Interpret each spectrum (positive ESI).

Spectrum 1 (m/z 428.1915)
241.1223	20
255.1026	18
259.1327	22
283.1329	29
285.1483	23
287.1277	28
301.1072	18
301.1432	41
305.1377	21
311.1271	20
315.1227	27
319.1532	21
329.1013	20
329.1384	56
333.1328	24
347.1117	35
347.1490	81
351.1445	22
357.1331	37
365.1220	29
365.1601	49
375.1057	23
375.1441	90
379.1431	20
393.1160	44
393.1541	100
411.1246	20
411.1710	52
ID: Likely formula C20H26O9 ([M+NH4]+, ion C20H30NO9+). Estimated probability 0.98. It comes off at 4.8 min.
Peak assignments: 259.1327 = C16H19O3+; 283.1329 = C18H19O3+; 285.1483 = C18H21O3+; 287.1277 = C17H19O4+; 301.1072 = C17H17O5+; 301.1432 = C18H21O4+; 305.1377 = C17H21O5+; 311.1271 = C19H19O4+; 315.1227 = C18H19O5+; 319.1532 = C18H23O5+; 329.1013 = C18H17O6+ loss of C2H13NO3; 329.1384 = C19H21O5+ loss of CH9NO4; 333.1328 = C18H21O6+ loss of C2H9NO3; 347.1117 = C18H19O7+ loss of C2H11NO2; 347.1490 = C19H23O6+ loss of CH7NO3; 351.1445 = C18H23O7+ loss of C2H7NO2; 357.1331 = C20H21O6+ loss of H9NO3; 365.1220 = C18H21O8+ loss of C2H9NO; 365.1601 = C19H25O7+ loss of CH5NO2; 375.1441 = C20H23O7+ loss of 2 H2O + NH3; 393.1541 = C20H25O8+ loss of H2O + NH3

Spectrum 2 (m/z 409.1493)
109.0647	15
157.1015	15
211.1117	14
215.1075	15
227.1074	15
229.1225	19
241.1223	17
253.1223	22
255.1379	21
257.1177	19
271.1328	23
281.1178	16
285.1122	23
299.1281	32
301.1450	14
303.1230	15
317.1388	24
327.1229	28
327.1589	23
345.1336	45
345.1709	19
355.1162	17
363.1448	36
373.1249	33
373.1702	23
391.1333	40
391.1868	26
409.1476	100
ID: Likely formula C20H24O9 ([M+H]+, ion C20H25O9+). Estimated probability 0.96. It comes off at 4.8 min.
Peak assignments: 109.0647 = C7H9O+; 157.1015 = C12H13+; 211.1117 = C15H15O+; 215.1075 = C14H15O2+; 227.1074 = C15H15O2+; 229.1225 = C15H17O2+; 241.1223 = C16H17O2+; 253.1223 = C17H17O2+; 255.1379 = C17H19O2+; 257.1177 = C16H17O3+; 271.1328 = C17H19O3+; 281.1178 = C18H17O3+; 285.1122 = C17H17O4+; 299.1281 = C18H19O4+; 303.1230 = C17H19O5+; 317.1388 = C18H21O5+ loss of C2H4O4; 327.1229 = C19H19O5+ loss of CH6O4; 345.1336 = C19H21O6+ loss of CH2O2 + H2O; 363.1448 = C19H23O7+ loss of CH2O2; 409.1476 = precursor

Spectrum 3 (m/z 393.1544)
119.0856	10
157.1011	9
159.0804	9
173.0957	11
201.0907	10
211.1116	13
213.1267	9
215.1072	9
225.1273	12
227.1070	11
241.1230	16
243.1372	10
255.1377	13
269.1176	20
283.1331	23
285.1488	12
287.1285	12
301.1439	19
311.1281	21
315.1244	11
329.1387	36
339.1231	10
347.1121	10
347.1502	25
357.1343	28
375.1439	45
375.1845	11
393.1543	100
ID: Composition C20H25O8+; not identified further. Estimated probability 1.00. It comes off at 4.8 min.
Peak assignments: 119.0856 = C9H11+; 157.1011 = C12H13+; 159.0804 = C11H11O+; 173.0957 = C12H13O+; 201.0907 = C13H13O2+; 211.1116 = C15H15O+; 213.1267 = C15H17O+; 215.1072 = C14H15O2+; 225.1273 = C16H17O+; 227.1070 = C15H15O2+; 241.1230 = C16H17O2+; 243.1372 = C16H19O2+; 255.1377 = C17H19O2+; 269.1176 = C17H17O3+; 283.1331 = C18H19O3+; 285.1488 = C18H21O3+; 287.1285 = C17H19O4+; 301.1439 = C18H21O4+ loss of C2H4O4; 311.1281 = C19H19O4+ loss of CH6O4; 329.1387 = C19H21O5+ loss of CH2O2 + H2O; 339.1231 = C20H19O5+ loss of 3 H2O; 347.1121 = C18H19O7+ loss of C2H6O; 357.1343 = C20H21O6+ loss of 2 H2O; 375.1439 = C20H23O7+ loss of H2O; 393.1543 = precursor

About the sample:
Source given for the study: environmental samples
Instrument: Q Exactive
Study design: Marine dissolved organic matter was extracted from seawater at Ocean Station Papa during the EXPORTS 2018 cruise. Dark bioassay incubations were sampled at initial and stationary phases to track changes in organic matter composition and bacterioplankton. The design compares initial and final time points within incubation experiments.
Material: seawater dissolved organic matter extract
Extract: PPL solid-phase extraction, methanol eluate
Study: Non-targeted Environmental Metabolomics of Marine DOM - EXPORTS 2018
